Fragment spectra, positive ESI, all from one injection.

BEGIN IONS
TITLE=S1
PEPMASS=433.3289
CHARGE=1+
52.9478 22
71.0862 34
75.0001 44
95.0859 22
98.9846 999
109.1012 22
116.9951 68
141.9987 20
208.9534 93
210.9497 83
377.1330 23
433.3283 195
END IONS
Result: The ion is C25H46NaO4+. Another ion of the same compound would help confirm this. Retention 18.0 min.

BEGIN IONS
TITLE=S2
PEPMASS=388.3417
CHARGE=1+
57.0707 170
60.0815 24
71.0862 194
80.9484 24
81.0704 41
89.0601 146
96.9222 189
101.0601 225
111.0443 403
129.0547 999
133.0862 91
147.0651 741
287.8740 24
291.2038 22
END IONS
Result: Main product ions: 147.0651 C6H11O4+, 129.0547 C6H9O3+. The ion is C22H46NO4+. Class: Fatty Acyls. Retention 17.8 min.

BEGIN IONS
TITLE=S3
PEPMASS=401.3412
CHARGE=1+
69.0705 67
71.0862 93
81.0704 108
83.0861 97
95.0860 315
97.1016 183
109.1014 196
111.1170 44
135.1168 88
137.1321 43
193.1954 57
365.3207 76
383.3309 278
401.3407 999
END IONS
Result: Peaks explained: 383.3309 C27H43O+, 95.0860 C7H11+. The ion is C27H45O2+. Class: Steroids and steroid derivatives. Retention 17.7 min.

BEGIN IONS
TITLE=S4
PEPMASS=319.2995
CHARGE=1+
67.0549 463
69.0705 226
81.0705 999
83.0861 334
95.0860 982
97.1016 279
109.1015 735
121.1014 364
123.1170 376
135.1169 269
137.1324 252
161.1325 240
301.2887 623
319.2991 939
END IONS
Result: Fragments: 109.1015 C8H13+, 95.0860 C7H11+, 81.0705 C6H9+. The ion is C22H39O+. Retention 17.9 min.

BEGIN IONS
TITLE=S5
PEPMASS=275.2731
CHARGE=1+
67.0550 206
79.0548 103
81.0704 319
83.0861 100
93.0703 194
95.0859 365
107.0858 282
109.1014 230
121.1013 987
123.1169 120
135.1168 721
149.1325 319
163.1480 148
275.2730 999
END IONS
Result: Fragment formulas: 149.1325 C11H17+, 135.1168 C10H15+, 121.1013 C9H13+, 95.0859 C7H11+. The ion is C20H35+. Retention 17.7 min.

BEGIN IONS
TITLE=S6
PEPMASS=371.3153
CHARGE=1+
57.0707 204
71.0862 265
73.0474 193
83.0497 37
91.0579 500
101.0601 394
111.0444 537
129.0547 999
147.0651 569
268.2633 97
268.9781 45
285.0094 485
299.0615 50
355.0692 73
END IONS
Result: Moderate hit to Di(2-ethylhexyl) adipate, CCCCC(CC)COC(=O)CCCCC(=O)OCC(CC)CCCC; C22H42O4 as [M+H]+. The formula is firmer than the structure. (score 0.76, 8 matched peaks). Retention 17.8 min.

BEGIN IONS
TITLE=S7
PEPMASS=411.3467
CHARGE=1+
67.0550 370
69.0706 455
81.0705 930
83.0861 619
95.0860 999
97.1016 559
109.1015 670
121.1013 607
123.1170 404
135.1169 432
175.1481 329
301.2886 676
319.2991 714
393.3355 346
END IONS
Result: Assigned ions: 109.1015 C8H13+, 95.0860 C7H11+, 81.0705 C6H9+. The ion is C25H47O4+. Retention 17.9 min.

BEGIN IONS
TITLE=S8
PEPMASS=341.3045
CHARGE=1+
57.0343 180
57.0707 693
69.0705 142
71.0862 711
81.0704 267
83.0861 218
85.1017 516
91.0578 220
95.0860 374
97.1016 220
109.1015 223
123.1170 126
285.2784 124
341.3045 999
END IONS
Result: The ion is C21H41O3+. Retention 17.8 min.

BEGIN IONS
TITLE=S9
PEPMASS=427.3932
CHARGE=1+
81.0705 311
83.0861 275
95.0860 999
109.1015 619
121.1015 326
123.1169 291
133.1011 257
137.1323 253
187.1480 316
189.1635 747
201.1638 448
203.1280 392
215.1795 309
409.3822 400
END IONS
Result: Main product ions: 189.1635 C14H21+, 95.0860 C7H11+. The ion is C30H51O+. Retention 18.0 min.

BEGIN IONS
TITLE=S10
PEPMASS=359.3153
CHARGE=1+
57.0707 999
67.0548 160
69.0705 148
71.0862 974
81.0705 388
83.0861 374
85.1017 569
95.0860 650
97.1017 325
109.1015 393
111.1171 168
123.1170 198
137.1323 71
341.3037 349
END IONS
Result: Fragment formulas: 71.0862 C5H11+, 57.0707 C4H9+. Lipid MG 18:0 (C21H42O4, [M+H]+), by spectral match. Retention 17.8 min.

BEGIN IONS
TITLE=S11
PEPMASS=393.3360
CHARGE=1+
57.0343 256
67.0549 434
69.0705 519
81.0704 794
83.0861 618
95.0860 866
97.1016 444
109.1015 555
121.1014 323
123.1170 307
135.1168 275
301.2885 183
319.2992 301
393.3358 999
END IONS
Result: Fragments: 109.1015 C8H13+, 95.0860 C7H11+, 83.0861 C6H11+, 81.0704 C6H9+. The ion is C25H45O3+. Class: Glycerolipids. Possibly an in-source product of S7. Retention 17.9 min.

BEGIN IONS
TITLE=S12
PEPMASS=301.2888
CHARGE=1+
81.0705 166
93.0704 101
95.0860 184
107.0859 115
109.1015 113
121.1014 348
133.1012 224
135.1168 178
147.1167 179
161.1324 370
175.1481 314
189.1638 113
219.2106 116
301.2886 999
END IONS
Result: Fragment formulas: 161.1324 C12H17+, 121.1014 C9H13+. The ion is C22H37+. Possibly an in-source product of S7. Retention 17.9 min.

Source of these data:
Study organism: Bathymodiolus antarcticus|1684310
Mass spectrometer: Q Exactive
Preparation in this study: Gill filament tissue extracts analysed by UPLC-MS/MS on a Q Exactive.
Material: gill filament
Dataset: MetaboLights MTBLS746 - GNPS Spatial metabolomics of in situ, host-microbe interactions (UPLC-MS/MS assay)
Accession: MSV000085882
